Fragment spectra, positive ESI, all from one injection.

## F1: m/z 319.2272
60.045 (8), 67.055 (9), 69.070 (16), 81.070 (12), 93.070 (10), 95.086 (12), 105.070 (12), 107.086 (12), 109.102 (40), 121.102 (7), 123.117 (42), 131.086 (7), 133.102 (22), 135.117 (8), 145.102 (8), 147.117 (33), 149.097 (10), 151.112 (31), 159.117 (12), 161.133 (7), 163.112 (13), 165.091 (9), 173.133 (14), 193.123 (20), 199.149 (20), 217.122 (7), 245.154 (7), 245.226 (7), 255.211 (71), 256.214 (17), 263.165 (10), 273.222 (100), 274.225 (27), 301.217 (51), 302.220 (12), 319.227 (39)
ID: The ion is C20H31O3+. Estimated probability 1.00. RT = 4.4 min.
Fragment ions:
- 67.055 C5H7+
- 69.070 C5H9+
- 81.070 C6H9+
- 93.070 C7H9+
- 95.086 C7H11+
- 105.070 C8H9+
- 107.086 C8H11+
- 109.102 C8H13+
- 121.102 C9H13+
- 123.117 C9H15+
- 131.086 C10H11+
- 133.102 C10H13+
- 135.117 C10H15+
- 145.102 C11H13+
- 147.117 C11H15+
- 149.097 C10H13O+
- 151.112 C10H15O+
- 159.117 C12H15+
- 161.133 C12H17+
- 163.112 C11H15O+
- 165.091 C10H13O2+
- 173.133 C13H17+
- 193.123 C12H17O2+
- 199.149 C15H19+
- 217.122 C14H17O2+
- 245.154 C16H21O2+ (loss of C4H10O)
- 245.226 C18H29+ (loss of C2H2O3)
- 255.211 C19H27+ (loss of CH2O2 + H2O)
- 263.165 C16H23O3+ (loss of C4H8)
- 273.222 C19H29O+ (loss of CH2O2)
- 301.217 C20H29O2+ (loss of H2O)
- 319.227 C20H31O3+ precursor

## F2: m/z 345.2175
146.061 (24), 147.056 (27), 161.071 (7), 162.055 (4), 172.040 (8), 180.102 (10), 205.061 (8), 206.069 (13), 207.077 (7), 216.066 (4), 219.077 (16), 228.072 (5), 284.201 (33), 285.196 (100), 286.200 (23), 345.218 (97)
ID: Ion C20H29N2O3+, likely [M+H]+ of C20H28N2O3; structure open. Estimated probability 0.86. RT = 4.4 min.
Fragment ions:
- 146.061 C9H8NO+
- 147.056 C8H7N2O+
- 161.071 C9H9N2O+
- 162.055 C9H8NO2+
- 172.040 C10H6NO2+
- 180.102 C10H14NO2+
- 205.061 C10H9N2O3+
- 206.069 C10H10N2O3+•
- 207.077 C10H11N2O3+
- 216.066 C12H10NO3+
- 219.077 C11H11N2O3+
- 284.201 C19H26NO+ (loss of CH3NO2)
- 285.196 C18H25N2O+ (loss of C2H4O2)
- 345.218 C20H29N2O3+ precursor

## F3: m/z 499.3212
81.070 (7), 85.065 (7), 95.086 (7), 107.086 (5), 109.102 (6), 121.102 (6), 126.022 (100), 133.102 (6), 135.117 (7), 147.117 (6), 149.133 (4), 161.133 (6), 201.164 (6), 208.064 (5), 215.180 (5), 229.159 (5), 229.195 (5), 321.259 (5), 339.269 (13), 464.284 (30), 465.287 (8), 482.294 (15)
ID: Ion formula probably C26H47N2O5S+. Estimated probability 0.65. RT = 4.4 min.
Chance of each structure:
- CC(CCC(=O)NCCS(=O)(=O)O)C1CCC2C3CC=C4CC(O)CCC4(C)C3CCC12C as [M+NH4]+ 9%
- CC(CCC(=O)NCCS(=O)(=O)O)C1CCC2C3C(O)CC4CC=CCC4(C)C3CCC12C as [M+NH4]+ (in silico) 3%
- CC(CCC(=O)NCCS(=O)(=O)O)C1CCC2C3C(O)CC4CC(N)CCC4(C)C3CCC12C as [M+H]+ 3%
- not listed 85%
Fragment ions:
- 81.070 C6H9+
- 85.065 C5H9O+
- 95.086 C7H11+
- 107.086 C8H11+
- 109.102 C8H13+
- 121.102 C9H13+
- 126.022 C2H8NO3S+
- 133.102 C10H13+
- 135.117 C10H15+
- 147.117 C11H15+
- 149.133 C11H17+
- 161.133 C12H17+
- 201.164 C15H21+
- 208.064 C7H14NO4S+
- 215.180 C16H23+
- 229.159 C16H21O+
- 229.195 C17H25+
- 339.269 C24H35O+
- 464.284 C26H42NO4S+ (loss of H2O + NH3)
- 482.294 C26H44NO5S+ (loss of NH3)

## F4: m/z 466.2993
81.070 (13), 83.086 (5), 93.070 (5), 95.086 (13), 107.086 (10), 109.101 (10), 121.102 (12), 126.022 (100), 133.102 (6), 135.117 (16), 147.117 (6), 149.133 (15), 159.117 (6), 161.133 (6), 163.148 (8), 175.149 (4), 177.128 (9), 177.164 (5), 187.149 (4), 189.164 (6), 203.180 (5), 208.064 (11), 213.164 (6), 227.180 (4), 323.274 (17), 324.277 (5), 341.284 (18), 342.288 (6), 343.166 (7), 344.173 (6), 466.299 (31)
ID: The ion is C26H44NO4S+. Estimated probability 1.00. RT = 4.4 min.
Fragment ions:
- 81.070 C6H9+
- 83.086 C6H11+
- 93.070 C7H9+
- 95.086 C7H11+
- 107.086 C8H11+
- 109.101 C8H13+
- 121.102 C9H13+
- 126.022 C2H8NO3S+
- 133.102 C10H13+
- 135.117 C10H15+
- 147.117 C11H15+
- 149.133 C11H17+
- 159.117 C12H15+
- 161.133 C12H17+
- 163.148 C12H19+
- 175.149 C13H19+
- 177.128 C12H17O+
- 177.164 C13H21+
- 187.149 C14H19+
- 189.164 C14H21+
- 203.180 C15H23+
- 208.064 C7H14NO4S+
- 213.164 C16H21+
- 227.180 C17H23+
- 323.274 C24H35+
- 341.284 C24H37O+
- 466.299 C26H44NO4S+ precursor

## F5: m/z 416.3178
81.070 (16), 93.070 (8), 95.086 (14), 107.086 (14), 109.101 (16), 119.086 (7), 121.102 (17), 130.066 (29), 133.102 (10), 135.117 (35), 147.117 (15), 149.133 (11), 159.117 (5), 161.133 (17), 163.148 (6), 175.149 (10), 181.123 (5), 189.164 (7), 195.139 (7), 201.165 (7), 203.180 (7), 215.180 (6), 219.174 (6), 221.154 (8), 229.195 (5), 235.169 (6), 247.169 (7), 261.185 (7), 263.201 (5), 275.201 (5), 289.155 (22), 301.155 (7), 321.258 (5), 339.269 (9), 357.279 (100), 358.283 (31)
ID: The ion is C26H42NO3+. Estimated probability 0.96. RT = 4.5 min.
Fragment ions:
- 81.070 C6H9+
- 93.070 C7H9+
- 95.086 C7H11+
- 107.086 C8H11+
- 109.101 C8H13+
- 119.086 C9H11+
- 121.102 C9H13+
- 130.066 C9H8N+
- 133.102 C10H13+
- 135.117 C10H15+
- 147.117 C11H15+
- 149.133 C11H17+
- 159.117 C12H15+
- 161.133 C12H17+
- 163.148 C12H19+
- 175.149 C13H19+
- 181.123 C11H17O2+
- 189.164 C14H21+
- 195.139 C12H19O2+
- 201.165 C15H21+
- 203.180 C15H23+
- 215.180 C16H23+
- 219.174 C15H23O+
- 221.154 C14H21O2+
- 229.195 C17H25+
- 235.169 C15H23O2+
- 247.169 C16H23O2+
- 261.185 C17H25O2+
- 263.201 C17H27O2+
- 275.201 C18H27O2+
- 321.258 C24H33+ (loss of C2H9NO3)
- 339.269 C24H35O+ (loss of C2H7NO2)
- 357.279 C24H37O2+ (loss of C2H5NO)

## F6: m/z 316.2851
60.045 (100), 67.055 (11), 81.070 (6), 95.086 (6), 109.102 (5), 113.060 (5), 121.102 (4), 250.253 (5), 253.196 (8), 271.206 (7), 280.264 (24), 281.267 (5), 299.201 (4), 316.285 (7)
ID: Ion C18H38NO3+, likely [M+H]+ of C18H37NO3; structure open. Estimated probability 0.98. RT = 4.5 min.
Fragment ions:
- 60.045 C2H6NO+
- 67.055 C5H7+
- 81.070 C6H9+
- 95.086 C7H11+
- 109.102 C8H13+
- 113.060 C6H9O2+
- 121.102 C9H13+
- 250.253 C17H32N+ (loss of CH6O3)
- 280.264 C18H34NO+ (loss of 2 H2O)
- 316.285 C18H38NO3+ precursor

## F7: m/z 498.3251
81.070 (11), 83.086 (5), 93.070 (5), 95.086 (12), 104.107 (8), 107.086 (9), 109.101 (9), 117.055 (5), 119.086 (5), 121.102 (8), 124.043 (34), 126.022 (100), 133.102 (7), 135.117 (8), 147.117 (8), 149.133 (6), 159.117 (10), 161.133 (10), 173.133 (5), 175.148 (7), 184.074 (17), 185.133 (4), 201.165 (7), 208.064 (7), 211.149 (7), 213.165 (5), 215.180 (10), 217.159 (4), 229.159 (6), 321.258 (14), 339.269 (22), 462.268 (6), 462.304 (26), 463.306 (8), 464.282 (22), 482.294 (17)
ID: Ion C27H48NO5S+, likely [M+H]+ of C27H47NO5S; structure open. Estimated probability 0.87. RT = 4.6 min.
Chance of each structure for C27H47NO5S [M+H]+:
- CC(CCC(=O)NCCS(C)(=O)=O)C1CCC2C3CCC4CC(O)CCC4(C)C3CC(O)C12C 16%
- CC(CCC(=O)NCCS(=O)(=O)O)C1CCC2C1(C)CCC1C3(C)CCCCC3CC(O)C12C 4%
- CC(CCC(=O)NCCS(C)(=O)=O)C1CCC2C3C(O)CC4CC(O)CCC4(C)C3CCC12C 4%
- CC1CCC2(C)C(C1)CC(O)C1C2CCC2(C)C(C(C)CCC(=O)NCCS(=O)(=O)O)CCC12 4%
- not listed 72%
Fragment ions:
- 81.070 C6H9+
- 83.086 C6H11+
- 93.070 C7H9+
- 95.086 C7H11+
- 104.107 C5H14NO+
- 107.086 C8H11+
- 109.101 C8H13+
- 117.055 C5H9O3+
- 119.086 C9H11+
- 121.102 C9H13+
- 124.043 C3H10NO2S+
- 126.022 C2H8NO3S+
- 133.102 C10H13+
- 135.117 C10H15+
- 147.117 C11H15+
- 149.133 C11H17+
- 159.117 C12H15+
- 161.133 C12H17+
- 173.133 C13H17+
- 175.148 C13H19+
- 184.074 C9H12O4+•
- 185.133 C14H17+
- 201.165 C15H21+
- 208.064 C7H14NO4S+
- 211.149 C16H19+
- 213.165 C16H21+
- 215.180 C16H23+
- 217.159 C15H21O+
- 229.159 C16H21O+
- 321.258 C24H33+
- 339.269 C24H35O+
- 462.304 C27H44NO3S+ (loss of 2 H2O)
- 464.282 C26H42NO4S+ (loss of CH6O)
- 482.294 C26H44NO5S+ (loss of CH4)

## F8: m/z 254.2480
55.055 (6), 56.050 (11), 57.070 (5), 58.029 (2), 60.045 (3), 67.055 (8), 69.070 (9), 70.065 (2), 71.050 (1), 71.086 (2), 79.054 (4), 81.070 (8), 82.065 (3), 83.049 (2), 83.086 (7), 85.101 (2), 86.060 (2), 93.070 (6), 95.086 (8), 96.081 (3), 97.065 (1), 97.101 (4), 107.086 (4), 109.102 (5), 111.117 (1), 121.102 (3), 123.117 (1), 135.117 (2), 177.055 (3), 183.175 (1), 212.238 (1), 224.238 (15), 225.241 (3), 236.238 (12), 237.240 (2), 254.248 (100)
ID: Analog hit: SPB 18:1;O2 | [M+H-H2O]+ | delta -28.0313 | -C2H4. That gives C16H32NO+. The link is tentative. RT = 4.6 min.
Fragment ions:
- 55.055 C4H7+
- 56.050 C3H6N+
- 57.070 C4H9+
- 58.029 C2H4NO+
- 60.045 C2H6NO+
- 67.055 C5H7+
- 69.070 C5H9+
- 70.065 C4H8N+
- 71.086 C5H11+
- 79.054 C6H7+
- 81.070 C6H9+
- 82.065 C5H8N+
- 83.049 C5H7O+
- 83.086 C6H11+
- 85.101 C6H13+
- 86.060 C4H8NO+
- 93.070 C7H9+
- 95.086 C7H11+
- 96.081 C6H10N+
- 97.101 C7H13+
- 107.086 C8H11+
- 109.102 C8H13+
- 121.102 C9H13+
- 224.238 C15H30N+ (loss of CH2O)
- 236.238 C16H30N+ (loss of H2O)
- 254.248 C16H32NO+ precursor

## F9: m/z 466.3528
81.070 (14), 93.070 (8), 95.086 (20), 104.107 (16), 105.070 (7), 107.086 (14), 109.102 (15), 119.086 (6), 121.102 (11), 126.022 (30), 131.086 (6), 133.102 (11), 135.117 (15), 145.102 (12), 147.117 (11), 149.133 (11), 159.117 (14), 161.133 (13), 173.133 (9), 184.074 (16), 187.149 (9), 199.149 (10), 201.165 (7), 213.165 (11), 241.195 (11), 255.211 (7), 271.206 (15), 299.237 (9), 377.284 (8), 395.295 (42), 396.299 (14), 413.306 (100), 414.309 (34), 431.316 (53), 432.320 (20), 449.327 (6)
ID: The ion is C27H48NO5+. Likely class: Steroids and steroid derivatives. Estimated probability 1.00. RT = 4.6 min.
Fragment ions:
- 81.070 C6H9+
- 93.070 C7H9+
- 95.086 C7H11+
- 105.070 C8H9+
- 107.086 C8H11+
- 109.102 C8H13+
- 119.086 C9H11+
- 121.102 C9H13+
- 131.086 C10H11+
- 133.102 C10H13+
- 135.117 C10H15+
- 145.102 C11H13+
- 147.117 C11H15+
- 149.133 C11H17+
- 159.117 C12H15+
- 161.133 C12H17+
- 173.133 C13H17+
- 184.074 C9H12O4+•
- 187.149 C14H19+
- 199.149 C15H19+
- 201.165 C15H21+
- 213.165 C16H21+
- 241.195 C18H25+
- 255.211 C19H27+
- 377.284 C27H37O+ (loss of H11NO4)
- 395.295 C27H39O2+ (loss of H9NO3)
- 413.306 C27H41O3+ (loss of 2 H2O + NH3)
- 431.316 C27H43O4+ (loss of H2O + NH3)
- 449.327 C27H45O5+ (loss of NH3)

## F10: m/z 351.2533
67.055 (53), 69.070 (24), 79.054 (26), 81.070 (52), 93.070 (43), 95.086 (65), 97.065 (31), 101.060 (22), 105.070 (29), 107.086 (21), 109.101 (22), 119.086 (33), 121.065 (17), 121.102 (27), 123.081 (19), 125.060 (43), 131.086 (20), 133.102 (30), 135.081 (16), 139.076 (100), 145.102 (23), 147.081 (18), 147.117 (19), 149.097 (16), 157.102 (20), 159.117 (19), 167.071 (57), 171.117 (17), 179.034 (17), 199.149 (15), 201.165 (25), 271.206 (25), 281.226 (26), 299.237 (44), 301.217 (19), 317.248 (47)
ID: The ion is C21H35O4+. Estimated probability 1.00. RT = 4.7 min.
Fragment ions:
- 67.055 C5H7+
- 69.070 C5H9+
- 79.054 C6H7+
- 81.070 C6H9+
- 93.070 C7H9+
- 95.086 C7H11+
- 97.065 C6H9O+
- 101.060 C5H9O2+
- 105.070 C8H9+
- 107.086 C8H11+
- 109.101 C8H13+
- 119.086 C9H11+
- 121.065 C8H9O+
- 121.102 C9H13+
- 123.081 C8H11O+
- 125.060 C7H9O2+
- 131.086 C10H11+
- 133.102 C10H13+
- 135.081 C9H11O+
- 139.076 C8H11O2+
- 145.102 C11H13+
- 147.081 C10H11O+
- 147.117 C11H15+
- 149.097 C10H13O+
- 157.102 C12H13+
- 159.117 C12H15+
- 167.071 C9H11O3+
- 171.117 C13H15+
- 201.165 C15H21+
- 271.206 C19H27O+ (loss of C2H8O3)
- 301.217 C20H29O2+ (loss of CH6O2)

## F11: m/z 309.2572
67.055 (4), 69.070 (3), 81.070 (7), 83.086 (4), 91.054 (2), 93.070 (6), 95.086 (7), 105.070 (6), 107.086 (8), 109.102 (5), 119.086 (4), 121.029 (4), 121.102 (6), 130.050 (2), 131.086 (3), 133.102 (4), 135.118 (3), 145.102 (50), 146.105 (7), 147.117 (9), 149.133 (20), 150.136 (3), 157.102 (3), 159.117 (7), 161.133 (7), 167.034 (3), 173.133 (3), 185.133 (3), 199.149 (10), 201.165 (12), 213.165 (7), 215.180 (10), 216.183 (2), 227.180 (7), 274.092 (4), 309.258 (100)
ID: The ion is C23H33+. May be an in-source fragment. Estimated probability 0.98. RT = 4.7 min.
Fragment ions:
- 67.055 C5H7+
- 69.070 C5H9+
- 81.070 C6H9+
- 83.086 C6H11+
- 91.054 C7H7+
- 93.070 C7H9+
- 95.086 C7H11+
- 105.070 C8H9+
- 107.086 C8H11+
- 109.102 C8H13+
- 119.086 C9H11+
- 121.102 C9H13+
- 131.086 C10H11+
- 133.102 C10H13+
- 135.118 C10H15+
- 145.102 C11H13+
- 147.117 C11H15+
- 149.133 C11H17+
- 157.102 C12H13+
- 159.117 C12H15+
- 161.133 C12H17+
- 173.133 C13H17+
- 185.133 C14H17+
- 199.149 C15H19+
- 201.165 C15H21+
- 213.165 C16H21+ (loss of C7H12)
- 215.180 C16H23+ (loss of C7H10)
- 227.180 C17H23+ (loss of C6H10)
- 309.258 C23H33+ precursor

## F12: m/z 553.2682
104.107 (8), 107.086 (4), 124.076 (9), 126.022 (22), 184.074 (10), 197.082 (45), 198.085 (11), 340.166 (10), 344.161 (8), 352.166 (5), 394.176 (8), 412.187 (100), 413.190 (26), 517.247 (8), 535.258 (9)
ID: Formula only (level 4): C27H33FN8O4, [M+H]+. RT = 4.8 min.
Fragment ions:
- 104.107 C5H14NO+
- 107.086 C8H11+
- 340.166 C19H22N3O3+
- 344.161 C18H22N3O4+
- 394.176 C22H24N3O4+
- 412.187 C20H24N6O4+•
- 517.247 C27H30FN8O2+ (loss of 2 H2O)
- 535.258 C27H32FN8O3+ (loss of H2O)

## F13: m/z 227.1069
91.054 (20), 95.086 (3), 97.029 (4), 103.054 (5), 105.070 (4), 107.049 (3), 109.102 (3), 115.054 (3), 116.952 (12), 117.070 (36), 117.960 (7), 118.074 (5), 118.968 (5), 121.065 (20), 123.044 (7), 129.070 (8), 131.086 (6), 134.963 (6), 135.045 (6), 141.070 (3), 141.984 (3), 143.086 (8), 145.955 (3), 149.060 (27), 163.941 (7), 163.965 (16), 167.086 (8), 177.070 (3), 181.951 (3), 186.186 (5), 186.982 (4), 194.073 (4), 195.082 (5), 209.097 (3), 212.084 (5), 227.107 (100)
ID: The ion is C15H15O2+. Estimated probability 1.00. RT = 4.8 min.
Fragment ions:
- 91.054 C7H7+
- 95.086 C7H11+
- 97.029 C5H5O2+
- 103.054 C8H7+
- 105.070 C8H9+
- 107.049 C7H7O+
- 115.054 C9H7+
- 117.070 C9H9+
- 121.065 C8H9O+
- 123.044 C7H7O2+
- 129.070 C10H9+ (loss of C5H6O2)
- 131.086 C10H11+ (loss of C5H4O2)
- 135.045 C8H7O2+ (loss of C7H8)
- 141.070 C11H9+ (loss of C4H6O2)
- 143.086 C11H11+ (loss of C4H4O2)
- 149.060 C9H9O2+ (loss of C6H6)
- 167.086 C13H11+ (loss of C2H4O2)
- 177.070 C14H9+ (loss of CH6O2)
- 194.073 C14H10O+•
- 195.082 C14H11O+ (loss of CH4O)
- 209.097 C15H13O+ (loss of H2O)
- 212.084 C14H12O2+•
- 227.107 C15H15O2+ precursor

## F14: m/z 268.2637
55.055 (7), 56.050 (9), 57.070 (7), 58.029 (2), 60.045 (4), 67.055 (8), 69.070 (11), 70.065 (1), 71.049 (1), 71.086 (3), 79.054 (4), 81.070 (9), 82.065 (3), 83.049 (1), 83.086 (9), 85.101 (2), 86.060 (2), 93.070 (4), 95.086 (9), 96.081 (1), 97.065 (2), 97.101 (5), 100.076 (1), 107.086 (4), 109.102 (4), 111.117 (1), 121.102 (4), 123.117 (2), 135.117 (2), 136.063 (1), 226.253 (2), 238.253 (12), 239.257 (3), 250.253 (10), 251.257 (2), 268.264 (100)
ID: The ion is C17H34NO+. Estimated probability 1.00. RT = 4.8 min.
Fragment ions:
- 55.055 C4H7+
- 56.050 C3H6N+
- 57.070 C4H9+
- 58.029 C2H4NO+
- 60.045 C2H6NO+
- 67.055 C5H7+
- 69.070 C5H9+
- 70.065 C4H8N+
- 71.049 C4H7O+
- 71.086 C5H11+
- 79.054 C6H7+
- 81.070 C6H9+
- 82.065 C5H8N+
- 83.049 C5H7O+
- 83.086 C6H11+
- 85.101 C6H13+
- 86.060 C4H8NO+
- 93.070 C7H9+
- 95.086 C7H11+
- 96.081 C6H10N+
- 97.065 C6H9O+
- 97.101 C7H13+
- 100.076 C5H10NO+
- 107.086 C8H11+
- 109.102 C8H13+
- 111.117 C8H15+
- 121.102 C9H13+
- 123.117 C9H15+
- 135.117 C10H15+
- 226.253 C15H32N+ (loss of C2H2O)
- 238.253 C16H32N+ (loss of CH2O)
- 250.253 C17H32N+ (loss of H2O)
- 268.264 C17H34NO+ precursor

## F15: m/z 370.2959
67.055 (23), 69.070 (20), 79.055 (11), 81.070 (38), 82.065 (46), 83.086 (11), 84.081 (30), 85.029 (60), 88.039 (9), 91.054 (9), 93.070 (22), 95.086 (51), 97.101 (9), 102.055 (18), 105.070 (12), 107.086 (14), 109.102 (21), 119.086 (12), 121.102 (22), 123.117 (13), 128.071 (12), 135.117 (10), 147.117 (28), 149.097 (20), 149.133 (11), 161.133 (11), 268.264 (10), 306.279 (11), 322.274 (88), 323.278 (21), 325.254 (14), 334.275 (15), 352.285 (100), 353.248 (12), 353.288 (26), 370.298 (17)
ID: Ion formula probably C21H40NO4+. Estimated probability 0.79. RT = 4.9 min.
Fragment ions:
- 67.055 C5H7+
- 69.070 C5H9+
- 79.055 C6H7+
- 81.070 C6H9+
- 82.065 C5H8N+
- 83.086 C6H11+
- 84.081 C5H10N+
- 85.029 C4H5O2+
- 88.039 C3H6NO2+
- 91.054 C7H7+
- 93.070 C7H9+
- 95.086 C7H11+
- 97.101 C7H13+
- 102.055 C4H8NO2+
- 105.070 C8H9+
- 107.086 C8H11+
- 109.102 C8H13+
- 119.086 C9H11+
- 121.102 C9H13+
- 123.117 C9H15+
- 128.071 C6H10NO2+
- 135.117 C10H15+
- 147.117 C11H15+
- 149.097 C10H13O+
- 149.133 C11H17+
- 161.133 C12H17+
- 268.264 C17H34NO+
- 306.279 C20H36NO+ (loss of CH2O2 + H2O)
- 322.274 C20H36NO2+ (loss of CH4O2)
- 334.275 C21H36NO2+ (loss of 2 H2O)
- 352.285 C21H38NO3+ (loss of H2O)
- 370.298 C21H40NO4+ precursor

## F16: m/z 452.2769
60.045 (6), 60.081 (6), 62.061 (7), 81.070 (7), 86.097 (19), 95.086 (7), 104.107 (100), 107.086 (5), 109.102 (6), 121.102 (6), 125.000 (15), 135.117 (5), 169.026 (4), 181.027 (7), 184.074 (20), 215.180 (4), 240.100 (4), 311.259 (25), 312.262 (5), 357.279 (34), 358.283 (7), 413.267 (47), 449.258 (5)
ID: The ion is C21H43NO7P+. Likely class: Glycerophospholipids. Estimated probability 1.00. RT = 4.9 min.
Fragment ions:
- 60.045 C2H6NO+
- 60.081 C3H10N+
- 62.061 C2H8NO+
- 81.070 C6H9+
- 86.097 C5H12N+
- 95.086 C7H11+
- 104.107 C5H14NO+
- 107.086 C8H11+
- 109.102 C8H13+
- 121.102 C9H13+
- 125.000 C2H6O4P+
- 135.117 C10H15+
- 169.026 C4H10O5P+
- 181.027 C5H10O5P+
- 184.074 C5H15NO4P+
- 215.180 C16H23+
- 240.100 C8H19NO5P+
- 311.259 C19H35O3+
- 413.267 C19H42O7P+ (loss of C2HN)

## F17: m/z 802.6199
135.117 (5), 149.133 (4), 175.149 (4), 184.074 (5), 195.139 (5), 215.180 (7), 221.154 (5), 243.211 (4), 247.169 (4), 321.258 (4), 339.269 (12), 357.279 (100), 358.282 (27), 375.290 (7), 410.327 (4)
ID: The ion is C48H84NO8+. This ion alone may not settle the call. Estimated probability 0.98. RT = 4.9 min.
Fragment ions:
- 135.117 C10H15+
- 149.133 C11H17+
- 175.149 C13H19+
- 195.139 C12H19O2+
- 215.180 C16H23+
- 221.154 C14H21O2+
- 243.211 C18H27+
- 247.169 C16H23O2+
- 321.258 C24H33+
- 339.269 C24H35O+
- 357.279 C24H37O2+
- 375.290 C24H39O3+
- 410.327 C24H44NO4+

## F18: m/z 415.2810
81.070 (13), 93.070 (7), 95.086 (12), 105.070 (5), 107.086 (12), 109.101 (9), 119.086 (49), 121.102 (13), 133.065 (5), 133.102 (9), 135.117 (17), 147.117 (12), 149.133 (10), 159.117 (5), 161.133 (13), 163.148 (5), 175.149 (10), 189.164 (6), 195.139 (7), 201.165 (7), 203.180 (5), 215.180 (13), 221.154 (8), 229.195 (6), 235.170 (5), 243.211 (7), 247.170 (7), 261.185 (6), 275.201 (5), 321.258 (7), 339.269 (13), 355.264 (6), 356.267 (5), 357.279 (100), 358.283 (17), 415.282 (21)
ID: Formula C24H40O4, ion [M+Na]+. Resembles Deoxycholic acid (C1CC2(C)C(CCC3C2CC(O)C2(C)C(C(C)CCC(=O)O)CCC32)CC1O) but not peak for peak; possibly an isomer. Ambiguous: ChenoDeoxyCholic acid (CC(CCC(=O)O)C1CCC2C3C(O)CC4CC(O)CCC4(C)C3CCC12C) fits too. RT = 4.9 min.
Fragment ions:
- 95.086 C7H11+
- 105.070 C8H9+
- 107.086 C8H11+
- 109.101 C8H13+
- 119.086 C9H11+
- 121.102 C9H13+
- 133.102 C10H13+
- 135.117 C10H15+
- 147.117 C11H15+
- 149.133 C11H17+
- 159.117 C12H15+
- 161.133 C12H17+
- 163.148 C12H19+
- 175.149 C13H19+
- 189.164 C14H21+
- 195.139 C12H19O2+
- 201.165 C15H21+
- 203.180 C15H23+
- 215.180 C16H23+
- 221.154 C14H21O2+
- 229.195 C17H25+
- 235.170 C15H23O2+
- 243.211 C18H27+
- 247.170 C16H23O2+
- 261.185 C17H25O2+
- 275.201 C18H27O2+
- 321.258 C24H33+ (loss of H7NaO4)
- 339.269 C24H35O+ (loss of H5NaO3)
- 357.279 C24H37O2+ (loss of H3NaO2)
- 415.282 C24H40NaO4+ precursor

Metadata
Species: Mus musculus
MS platform: Q-Exactive
Preparation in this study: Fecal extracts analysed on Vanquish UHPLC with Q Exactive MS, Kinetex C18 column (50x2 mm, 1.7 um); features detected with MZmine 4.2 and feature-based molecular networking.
Material: feces
Genotype: Apoe knockout
Data set: ApoEKO IHC mousegut
Accession: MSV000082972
